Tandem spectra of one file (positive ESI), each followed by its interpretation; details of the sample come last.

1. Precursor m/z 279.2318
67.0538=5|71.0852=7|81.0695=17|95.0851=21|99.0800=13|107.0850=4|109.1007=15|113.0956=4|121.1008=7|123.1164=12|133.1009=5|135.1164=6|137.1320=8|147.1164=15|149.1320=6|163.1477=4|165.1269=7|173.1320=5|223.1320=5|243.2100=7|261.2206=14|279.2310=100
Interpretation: Ion formula C18H31O2+; adduct and structure open. Class: Fatty Acyls. (p = 1.00). Eluted at 9.0 min.
Assigned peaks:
m/z 279.2310 C18H31O2+ precursor
m/z 261.2206 C18H29O+ (loss of H2O)
m/z 243.2100 C18H27+ (loss of 2 H2O)
m/z 165.1269 C11H17O+
m/z 163.1477 C12H19+
m/z 149.1320 C11H17+
m/z 147.1164 C11H15+
m/z 137.1320 C10H17+
m/z 135.1164 C10H15+
m/z 123.1164 C9H15+
m/z 121.1008 C9H13+
m/z 113.0956 C7H13O+
m/z 109.1007 C8H13+
m/z 107.0850 C8H11+
m/z 99.0800 C6H11O+
m/z 95.0851 C7H11+
m/z 81.0695 C6H9+
m/z 71.0852 C5H11+
m/z 67.0538 C5H7+

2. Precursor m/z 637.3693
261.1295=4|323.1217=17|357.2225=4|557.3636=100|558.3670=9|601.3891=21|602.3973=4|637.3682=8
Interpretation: No annotation. Eluted at 9.0 min.

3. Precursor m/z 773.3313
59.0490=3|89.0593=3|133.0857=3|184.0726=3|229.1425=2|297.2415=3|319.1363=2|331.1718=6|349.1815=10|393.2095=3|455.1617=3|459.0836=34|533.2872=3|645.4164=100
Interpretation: No annotation. Eluted at 9.3 min.

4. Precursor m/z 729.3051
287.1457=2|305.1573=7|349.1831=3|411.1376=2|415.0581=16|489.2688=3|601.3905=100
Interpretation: No confident match or formula. Eluted at 9.3 min.

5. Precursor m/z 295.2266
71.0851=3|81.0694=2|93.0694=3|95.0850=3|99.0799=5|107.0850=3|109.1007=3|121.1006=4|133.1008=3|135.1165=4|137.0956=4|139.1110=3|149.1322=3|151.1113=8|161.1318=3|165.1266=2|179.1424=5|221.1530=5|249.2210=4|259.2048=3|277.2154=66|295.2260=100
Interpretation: Likely formula C18H30O3 ([M+H]+, ion C18H31O3+). (p = 0.90). Eluted at 9.0 min.
Assigned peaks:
m/z 295.2260 C18H31O3+ precursor
m/z 277.2154 C18H29O2+ (loss of H2O)
m/z 249.2210 C17H29O+ (loss of CH2O2)
m/z 221.1530 C14H21O2+ (loss of C4H10O)
m/z 179.1424 C12H19O+
m/z 161.1318 C12H17+
m/z 151.1113 C10H15O+
m/z 139.1110 C9H15O+
m/z 137.0956 C9H13O+
m/z 135.1165 C10H15+
m/z 121.1006 C9H13+
m/z 109.1007 C8H13+
m/z 107.0850 C8H11+
m/z 99.0799 C6H11O+
m/z 95.0850 C7H11+
m/z 93.0694 C7H9+
m/z 71.0851 C5H11+

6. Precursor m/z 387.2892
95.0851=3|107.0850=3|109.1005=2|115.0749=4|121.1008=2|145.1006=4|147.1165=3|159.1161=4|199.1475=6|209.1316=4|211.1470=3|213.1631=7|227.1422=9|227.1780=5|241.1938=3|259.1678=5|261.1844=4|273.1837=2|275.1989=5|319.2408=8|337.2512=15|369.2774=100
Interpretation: Ion formula C25H39O3+; adduct and structure open. Class: Steroids and steroid derivatives. (p = 1.00). Eluted at 8.8 min.
Assigned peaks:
m/z 369.2774 C25H37O2+ (loss of H2O)
m/z 337.2512 C24H33O+ (loss of CH6O2)
m/z 319.2408 C24H31+ (loss of CH8O3)
m/z 275.1989 C18H27O2+
m/z 259.1678 C17H23O2+
m/z 227.1780 C17H23+
m/z 227.1422 C16H19O+
m/z 213.1631 C16H21+
m/z 199.1475 C15H19+
m/z 159.1161 C12H15+
m/z 115.0749 C6H11O2+

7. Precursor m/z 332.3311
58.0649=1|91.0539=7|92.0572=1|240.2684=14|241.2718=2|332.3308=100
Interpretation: [M]+ of C23H42N: Benzyl-dimethyl-tetradecylammonium, CCCCCCCCCCCCCC[N+](C)(C)Cc1ccccc1, or an isomer much like it. Class: Benzene and substituted derivatives. (p = 0.96). Eluted at 9.2 min.
Assigned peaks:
m/z 332.3308 C23H42N+ precursor
m/z 240.2684 C16H34N+ (loss of C7H8)
m/z 91.0539 C7H7+
m/z 58.0649 C3H8N+
Candidates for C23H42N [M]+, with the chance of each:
Benzyl-dimethyl-tetradecylammonium, CCCCCCCCCCCCCC[N+](C)(C)Cc1ccccc1 (96%)
other (4%)

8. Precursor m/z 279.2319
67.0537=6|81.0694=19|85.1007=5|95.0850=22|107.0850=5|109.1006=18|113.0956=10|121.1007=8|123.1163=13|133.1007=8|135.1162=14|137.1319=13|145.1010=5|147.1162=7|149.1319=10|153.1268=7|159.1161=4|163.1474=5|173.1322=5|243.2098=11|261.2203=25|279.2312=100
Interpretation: Ion formula C18H31O2+; adduct and structure open. (p = 1.00). Eluted at 8.8 min.
Assigned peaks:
m/z 279.2312 C18H31O2+ precursor
m/z 261.2203 C18H29O+ (loss of H2O)
m/z 243.2098 C18H27+ (loss of 2 H2O)
m/z 163.1474 C12H19+
m/z 153.1268 C10H17O+
m/z 149.1319 C11H17+
m/z 147.1162 C11H15+
m/z 145.1010 C11H13+
m/z 137.1319 C10H17+
m/z 135.1162 C10H15+
m/z 123.1163 C9H15+
m/z 121.1007 C9H13+
m/z 113.0956 C7H13O+
m/z 109.1006 C8H13+
m/z 107.0850 C8H11+
m/z 95.0850 C7H11+
m/z 85.1007 C6H13+
m/z 81.0694 C6H9+
m/z 67.0537 C5H7+

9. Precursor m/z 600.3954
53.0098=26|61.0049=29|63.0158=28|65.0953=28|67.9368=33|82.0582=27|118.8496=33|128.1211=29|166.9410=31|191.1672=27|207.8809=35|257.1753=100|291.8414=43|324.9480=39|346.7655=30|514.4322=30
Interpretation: No confident match or formula. Eluted at 8.2 min.

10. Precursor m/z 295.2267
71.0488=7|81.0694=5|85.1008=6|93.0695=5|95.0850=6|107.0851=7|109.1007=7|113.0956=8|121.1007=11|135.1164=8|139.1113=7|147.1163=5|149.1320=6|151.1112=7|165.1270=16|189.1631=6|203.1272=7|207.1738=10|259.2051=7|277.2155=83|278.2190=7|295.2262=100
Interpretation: Likely formula C18H30O3 ([M+H]+, ion C18H31O3+). (p = 0.85). Eluted at 8.6 min.
Assigned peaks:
m/z 295.2262 C18H31O3+ precursor
m/z 277.2155 C18H29O2+ (loss of H2O)
m/z 259.2051 C18H27O+ (loss of 2 H2O)
m/z 207.1738 C14H23O+ (loss of C4H8O2)
m/z 189.1631 C14H21+
m/z 165.1270 C11H17O+
m/z 151.1112 C10H15O+
m/z 149.1320 C11H17+
m/z 147.1163 C11H15+
m/z 139.1113 C9H15O+
m/z 135.1164 C10H15+
m/z 121.1007 C9H13+
m/z 113.0956 C7H13O+
m/z 109.1007 C8H13+
m/z 107.0851 C8H11+
m/z 95.0850 C7H11+
m/z 93.0695 C7H9+
m/z 85.1008 C6H13+
m/z 81.0694 C6H9+
m/z 71.0488 C4H7O+

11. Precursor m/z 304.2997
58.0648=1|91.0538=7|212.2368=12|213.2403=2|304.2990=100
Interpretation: [M]+ of C21H38N: Benzododecinium, CCCCCCCCCCCC[N+](C)(C)Cc1ccccc1, or an isomer much like it. Class: Benzene and substituted derivatives. (p = 0.96). Eluted at 8.8 min.
Assigned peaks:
m/z 304.2990 C21H38N+ precursor
m/z 212.2368 C14H30N+ (loss of C7H8)
m/z 91.0538 C7H7+
m/z 58.0648 C3H8N+
Candidates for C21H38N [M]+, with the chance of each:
Benzododecinium, CCCCCCCCCCCC[N+](C)(C)Cc1ccccc1 (96%)
other (4%)

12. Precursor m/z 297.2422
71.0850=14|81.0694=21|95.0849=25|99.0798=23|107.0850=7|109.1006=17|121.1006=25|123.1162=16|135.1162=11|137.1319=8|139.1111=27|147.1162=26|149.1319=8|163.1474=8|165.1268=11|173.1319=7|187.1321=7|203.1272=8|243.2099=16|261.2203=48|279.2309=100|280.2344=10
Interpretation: Likely formula C18H32O3 ([M+H]+, ion C18H33O3+). Class: Fatty Acyls. (p = 0.91). Eluted at 8.7 min.
Assigned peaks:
m/z 279.2309 C18H31O2+ (loss of H2O)
m/z 261.2203 C18H29O+ (loss of 2 H2O)
m/z 243.2099 C18H27+ (loss of 3 H2O)
m/z 187.1321 C10H19O3+
m/z 165.1268 C11H17O+
m/z 163.1474 C12H19+
m/z 149.1319 C11H17+
m/z 147.1162 C11H15+
m/z 139.1111 C9H15O+
m/z 137.1319 C10H17+
m/z 135.1162 C10H15+
m/z 123.1162 C9H15+
m/z 121.1006 C9H13+
m/z 109.1006 C8H13+
m/z 107.0850 C8H11+
m/z 99.0798 C6H11O+
m/z 95.0849 C7H11+
m/z 81.0694 C6H9+
m/z 71.0850 C5H11+

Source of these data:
Source given for the study: environmental samples
Acquired on: LTQ Orbitrap Elite
Material: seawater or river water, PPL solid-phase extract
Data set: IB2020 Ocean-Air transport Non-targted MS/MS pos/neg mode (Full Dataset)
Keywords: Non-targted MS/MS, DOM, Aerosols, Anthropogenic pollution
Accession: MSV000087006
